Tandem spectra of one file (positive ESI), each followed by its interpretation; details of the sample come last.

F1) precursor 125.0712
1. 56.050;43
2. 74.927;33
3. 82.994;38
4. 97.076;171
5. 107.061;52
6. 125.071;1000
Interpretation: Likely formula C6H8N2O ([M+H]+, ion C6H9N2O+). Elutes at 9.3 min.
Chance of each structure for C6H8N2O [M+H]+: 3-methyl-4H-pyrimidine-6-carbaldehyde, CN1C=NC(C=O)=CC1 27%; 2-prop-2-enyl-1,4-dihydroimidazol-5-one, C=CCC1=NCC(=O)N1 15%; 3-methyl-1,3-dihydro-1,4-diazepin-2-one, CC1N=CC=CNC1=O 10%; something else 48%

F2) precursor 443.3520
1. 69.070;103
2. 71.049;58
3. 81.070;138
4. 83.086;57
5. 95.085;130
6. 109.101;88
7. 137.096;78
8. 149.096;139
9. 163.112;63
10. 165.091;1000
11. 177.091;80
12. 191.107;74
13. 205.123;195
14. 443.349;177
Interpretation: Ion formula C29H47O3+; adduct and structure open. Likely class: Prenol lipids. Elutes at 9.0 min.

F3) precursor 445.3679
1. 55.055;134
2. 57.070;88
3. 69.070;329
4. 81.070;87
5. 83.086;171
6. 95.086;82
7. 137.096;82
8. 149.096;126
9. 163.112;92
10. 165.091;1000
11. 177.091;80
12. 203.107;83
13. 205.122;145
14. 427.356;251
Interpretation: Assigned ions: 427.356 C29H47O2+, 165.091 C10H13O2+, 69.070 C5H9+. Ion formula C29H49O3+; adduct and structure open. Likely class: Prenol lipids. Elutes at 9.4 min.

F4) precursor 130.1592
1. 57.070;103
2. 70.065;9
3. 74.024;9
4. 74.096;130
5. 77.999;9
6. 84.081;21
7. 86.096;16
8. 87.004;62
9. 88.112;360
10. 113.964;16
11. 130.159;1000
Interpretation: Ion formula C8H20N+; adduct and structure open. Likely class: Organonitrogen compounds. Elutes at 9.0 min.

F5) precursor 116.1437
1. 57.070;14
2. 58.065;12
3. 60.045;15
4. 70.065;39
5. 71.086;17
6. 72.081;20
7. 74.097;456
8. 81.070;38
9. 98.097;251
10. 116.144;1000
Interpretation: Main product ions: 74.097 C4H12N+, 72.081 C4H10N+. Likely formula C7H17N ([M+H]+, ion C7H18N+). Likely class: Organonitrogen compounds. Elutes at 9.0 min.
Chance of each structure for C7H17N [M+H]+: N,N-diethylpropan-2-amine, CCN(CC)C(C)C 10%; CCCN(CC)CC 6%; something else 84%

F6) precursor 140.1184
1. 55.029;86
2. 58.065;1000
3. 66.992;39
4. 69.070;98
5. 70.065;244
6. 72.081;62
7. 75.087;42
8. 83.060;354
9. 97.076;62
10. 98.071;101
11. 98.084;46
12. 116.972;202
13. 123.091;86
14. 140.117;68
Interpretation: Likely formula C7H13N3 ([M+H]+, ion C7H14N3+). Elutes at 9.4 min.
Chance of each structure for C7H13N3 [M+H]+: Triazabicyclodecene, C1CN=C2NCCCN2C1 23%; something else 77%

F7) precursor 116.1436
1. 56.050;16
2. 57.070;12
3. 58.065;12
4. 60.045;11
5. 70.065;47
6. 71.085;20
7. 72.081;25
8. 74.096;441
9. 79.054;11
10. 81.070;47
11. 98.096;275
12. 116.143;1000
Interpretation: Likely formula C7H17N ([M+H]+, ion C7H18N+). Likely class: Organonitrogen compounds. Elutes at 9.0 min.
Chance of each structure for C7H17N [M+H]+: N,N-diethylpropan-2-amine, CCN(CC)C(C)C 10%; CCCN(CC)CC 6%; something else 84%

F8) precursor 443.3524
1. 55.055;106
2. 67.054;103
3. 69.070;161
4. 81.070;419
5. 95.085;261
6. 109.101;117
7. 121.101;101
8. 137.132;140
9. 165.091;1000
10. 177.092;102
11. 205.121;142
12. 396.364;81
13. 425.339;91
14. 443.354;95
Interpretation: Ion formula C29H47O3+; adduct and structure open. Likely class: Prenol lipids. Elutes at 9.1 min.

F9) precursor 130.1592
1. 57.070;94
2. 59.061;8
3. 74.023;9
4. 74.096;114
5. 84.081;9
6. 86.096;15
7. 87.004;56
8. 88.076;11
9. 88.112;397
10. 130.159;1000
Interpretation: Main product ions: 88.112 C5H14N+, 74.096 C4H12N+, 57.070 C4H9+. Ion formula C8H20N+; adduct and structure open. Likely class: Organonitrogen compounds. Elutes at 9.2 min.

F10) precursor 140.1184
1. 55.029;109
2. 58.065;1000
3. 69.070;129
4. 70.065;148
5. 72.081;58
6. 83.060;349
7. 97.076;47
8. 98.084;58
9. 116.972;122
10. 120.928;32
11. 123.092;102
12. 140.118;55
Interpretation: Likely formula C7H13N3 ([M+H]+, ion C7H14N3+). Elutes at 9.3 min.
Chance of each structure for C7H13N3 [M+H]+: Triazabicyclodecene, C1CN=C2NCCCN2C1 23%; something else 77%

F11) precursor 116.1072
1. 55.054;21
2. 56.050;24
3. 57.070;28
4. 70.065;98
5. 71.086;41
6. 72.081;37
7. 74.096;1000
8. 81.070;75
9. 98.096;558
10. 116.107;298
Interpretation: Ion formula C6H14NO+; adduct and structure open. Elutes at 9.0 min.

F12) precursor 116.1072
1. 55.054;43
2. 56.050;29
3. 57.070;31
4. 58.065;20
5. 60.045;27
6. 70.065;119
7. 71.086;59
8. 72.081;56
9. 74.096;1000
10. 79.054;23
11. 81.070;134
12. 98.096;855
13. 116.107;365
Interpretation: Ion formula C6H14NO+; adduct and structure open. Elutes at 9.3 min.

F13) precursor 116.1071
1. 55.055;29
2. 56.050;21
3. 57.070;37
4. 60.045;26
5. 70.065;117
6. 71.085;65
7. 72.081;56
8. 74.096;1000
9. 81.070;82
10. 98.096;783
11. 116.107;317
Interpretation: Assigned ions: 98.096 C6H12N+, 81.070 C6H9+, 74.096 C4H12N+, 70.065 C4H8N+. Ion formula C6H14NO+; adduct and structure open. Elutes at 9.2 min.

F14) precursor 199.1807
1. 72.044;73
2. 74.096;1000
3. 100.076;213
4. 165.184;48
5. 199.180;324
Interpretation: Fragments: 100.076 C5H10NO+, 74.096 C4H12N+, 72.044 C3H6NO+. Likely formula C11H22N2O ([M+H]+, ion C11H23N2O+). Likely class: Organic carbonic acids and derivatives. Elutes at 9.1 min.
Chance of each structure for C11H22N2O [M+H]+: 3-cyclohexyl-1,1-diethylurea, CCN(CC)C(=O)NC1CCCCC1 20%; something else 80%

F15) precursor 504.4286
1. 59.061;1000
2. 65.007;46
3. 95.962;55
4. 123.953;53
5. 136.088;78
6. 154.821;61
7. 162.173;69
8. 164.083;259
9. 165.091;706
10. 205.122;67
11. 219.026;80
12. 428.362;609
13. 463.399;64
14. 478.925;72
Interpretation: No confident match or formula. Elutes at 9.4 min.

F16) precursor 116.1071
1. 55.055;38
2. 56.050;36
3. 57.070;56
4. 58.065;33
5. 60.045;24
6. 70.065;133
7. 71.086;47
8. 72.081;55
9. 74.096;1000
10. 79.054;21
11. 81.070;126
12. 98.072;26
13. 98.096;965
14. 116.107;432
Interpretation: Ion formula C6H14NO+; adduct and structure open. Elutes at 9.4 min.

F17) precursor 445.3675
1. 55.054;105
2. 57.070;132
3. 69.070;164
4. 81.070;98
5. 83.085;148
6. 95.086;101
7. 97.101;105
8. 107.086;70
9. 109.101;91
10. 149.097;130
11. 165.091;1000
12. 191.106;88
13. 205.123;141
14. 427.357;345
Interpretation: Assigned ions: 427.357 C29H47O2+, 205.123 C13H17O2+, 165.091 C10H13O2+, 83.085 C6H11+, 69.070 C5H9+, 57.070 C4H9+. Ion formula C29H49O3+; adduct and structure open. Likely class: Prenol lipids. Elutes at 9.0 min.

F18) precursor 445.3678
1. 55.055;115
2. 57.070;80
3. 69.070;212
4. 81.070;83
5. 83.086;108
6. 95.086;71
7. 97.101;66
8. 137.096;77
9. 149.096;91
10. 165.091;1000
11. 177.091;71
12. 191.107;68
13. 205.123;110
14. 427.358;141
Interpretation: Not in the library, but it fragments like alpha-TOCHOPHERYL ACETATE (CC(=O)Oc1c(C)c(C)c2c(c1C)CCC(C)(CCCC(C)CCCC(C)CCCC(C)C)O2) offset by -28.0313 = -C2H4. Formula C29H48O3, [M+H]+. The formula is firmer than the structure. Elutes at 9.0 min.

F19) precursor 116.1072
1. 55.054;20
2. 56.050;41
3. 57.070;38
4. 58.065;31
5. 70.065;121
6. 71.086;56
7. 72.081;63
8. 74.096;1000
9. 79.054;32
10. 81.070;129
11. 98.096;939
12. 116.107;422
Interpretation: Fragment formulas: 98.096 C6H12N+, 81.070 C6H9+, 74.096 C4H12N+, 72.081 C4H10N+, 71.086 C5H11+, 70.065 C4H8N+. Ion formula C6H14NO+; adduct and structure open. Elutes at 9.3 min.

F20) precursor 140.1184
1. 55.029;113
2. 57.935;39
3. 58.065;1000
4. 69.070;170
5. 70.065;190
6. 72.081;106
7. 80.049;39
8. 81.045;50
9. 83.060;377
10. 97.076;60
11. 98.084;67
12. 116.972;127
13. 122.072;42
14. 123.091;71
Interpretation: Peaks explained: 83.060 C4H7N2+, 58.065 C3H8N+. Likely formula C7H13N3 ([M+H]+, ion C7H14N3+). Elutes at 9.2 min.
Chance of each structure for C7H13N3 [M+H]+: Triazabicyclodecene, C1CN=C2NCCCN2C1 23%; something else 77%

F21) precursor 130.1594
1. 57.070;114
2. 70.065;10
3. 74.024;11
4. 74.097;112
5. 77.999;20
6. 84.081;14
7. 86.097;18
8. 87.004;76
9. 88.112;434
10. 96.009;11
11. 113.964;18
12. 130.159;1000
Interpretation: Ion formula C8H20N+; adduct and structure open. Likely class: Organonitrogen compounds. Possibly formed in the source. Elutes at 8.9 min.

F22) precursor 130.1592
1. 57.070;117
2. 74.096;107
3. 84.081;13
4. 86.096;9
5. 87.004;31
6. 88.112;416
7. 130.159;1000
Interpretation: Ion formula C8H20N+; adduct and structure open. Likely class: Organonitrogen compounds. Elutes at 9.2 min.

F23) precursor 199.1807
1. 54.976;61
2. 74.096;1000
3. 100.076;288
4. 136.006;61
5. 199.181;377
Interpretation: Peaks explained: 100.076 C5H10NO+, 74.096 C4H12N+. Likely formula C11H22N2O ([M+H]+, ion C11H23N2O+). Likely class: Organic carbonic acids and derivatives. Elutes at 9.2 min.
Chance of each structure for C11H22N2O [M+H]+: 3-cyclohexyl-1,1-diethylurea, CCN(CC)C(=O)NC1CCCCC1 47%; something else 53%

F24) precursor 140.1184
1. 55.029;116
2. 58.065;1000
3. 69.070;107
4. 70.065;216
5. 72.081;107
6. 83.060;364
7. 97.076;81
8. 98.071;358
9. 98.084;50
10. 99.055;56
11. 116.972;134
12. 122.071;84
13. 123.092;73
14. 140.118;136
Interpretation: Fragment formulas: 98.071 C4H8N3+, 83.060 C4H7N2+, 72.081 C4H10N+, 70.065 C4H8N+, 58.065 C3H8N+, 55.029 C2H3N2+. Likely formula C7H13N3 ([M+H]+, ion C7H14N3+). Elutes at 9.4 min.
Chance of each structure for C7H13N3 [M+H]+: Triazabicyclodecene, C1CN=C2NCCCN2C1 23%; something else 77%

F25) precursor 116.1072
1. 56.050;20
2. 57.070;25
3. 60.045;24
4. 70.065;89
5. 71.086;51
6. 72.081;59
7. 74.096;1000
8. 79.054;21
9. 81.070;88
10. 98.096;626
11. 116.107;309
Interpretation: Ion formula C6H14NO+; adduct and structure open. Elutes at 9.1 min.

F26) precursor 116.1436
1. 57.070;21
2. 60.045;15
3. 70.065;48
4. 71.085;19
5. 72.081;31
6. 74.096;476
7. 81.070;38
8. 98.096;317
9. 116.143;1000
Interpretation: Likely formula C7H17N ([M+H]+, ion C7H18N+). Likely class: Organonitrogen compounds. Elutes at 9.1 min.
Chance of each structure for C7H17N [M+H]+: N,N-diethylpropan-2-amine, CCN(CC)C(C)C 10%; CCCN(CC)CC 6%; something else 84%

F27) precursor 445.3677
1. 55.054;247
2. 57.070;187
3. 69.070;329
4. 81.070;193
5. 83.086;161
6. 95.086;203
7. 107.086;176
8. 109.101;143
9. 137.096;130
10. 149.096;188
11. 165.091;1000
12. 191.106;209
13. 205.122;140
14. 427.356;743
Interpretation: Ion formula C29H49O3+; adduct and structure open. Likely class: Prenol lipids. Elutes at 9.1 min.

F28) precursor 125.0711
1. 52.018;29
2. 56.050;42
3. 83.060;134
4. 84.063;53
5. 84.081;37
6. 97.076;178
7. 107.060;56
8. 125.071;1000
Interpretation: Likely formula C6H8N2O ([M+H]+, ion C6H9N2O+). Elutes at 9.4 min.

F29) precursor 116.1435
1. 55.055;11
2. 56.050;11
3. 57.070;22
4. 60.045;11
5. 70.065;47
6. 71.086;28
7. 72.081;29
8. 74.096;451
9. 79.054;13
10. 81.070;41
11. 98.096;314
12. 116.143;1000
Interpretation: Fragments: 74.096 C4H12N+, 72.081 C4H10N+, 71.086 C5H11+. Likely formula C7H17N ([M+H]+, ion C7H18N+). Likely class: Organonitrogen compounds. Elutes at 9.2 min.
Chance of each structure for C7H17N [M+H]+: N,N-diethylpropan-2-amine, CCN(CC)C(C)C 10%; CCCN(CC)CC 6%; something else 84%

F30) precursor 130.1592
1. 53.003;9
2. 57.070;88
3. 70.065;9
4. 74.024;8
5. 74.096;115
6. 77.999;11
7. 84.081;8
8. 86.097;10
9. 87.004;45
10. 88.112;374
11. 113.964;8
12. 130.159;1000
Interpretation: Ion formula C8H20N+; adduct and structure open. Likely class: Organonitrogen compounds. Elutes at 9.1 min.

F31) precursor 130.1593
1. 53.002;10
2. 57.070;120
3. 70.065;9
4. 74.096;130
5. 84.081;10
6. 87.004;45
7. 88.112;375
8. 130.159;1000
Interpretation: Assigned ions: 88.112 C5H14N+, 74.096 C4H12N+, 57.070 C4H9+. Ion formula C8H20N+; adduct and structure open. Likely class: Organonitrogen compounds. Elutes at 9.3 min.

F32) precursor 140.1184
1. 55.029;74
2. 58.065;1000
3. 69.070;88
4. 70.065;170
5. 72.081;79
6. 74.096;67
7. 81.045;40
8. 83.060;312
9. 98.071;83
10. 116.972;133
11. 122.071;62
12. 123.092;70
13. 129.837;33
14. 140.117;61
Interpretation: Likely formula C7H13N3 ([M+H]+, ion C7H14N3+). Elutes at 9.1 min.
Chance of each structure for C7H13N3 [M+H]+: Triazabicyclodecene, C1CN=C2NCCCN2C1 23%; something else 77%

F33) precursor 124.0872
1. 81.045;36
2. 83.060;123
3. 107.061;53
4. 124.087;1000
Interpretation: Peaks explained: 107.061 C6H7N2+, 83.060 C4H7N2+, 81.045 C4H5N2+. Ion formula C6H10N3+; adduct and structure open. Elutes at 9.0 min.

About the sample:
Sample origin: Mus musculus
MS platform: Q Exactive
Study: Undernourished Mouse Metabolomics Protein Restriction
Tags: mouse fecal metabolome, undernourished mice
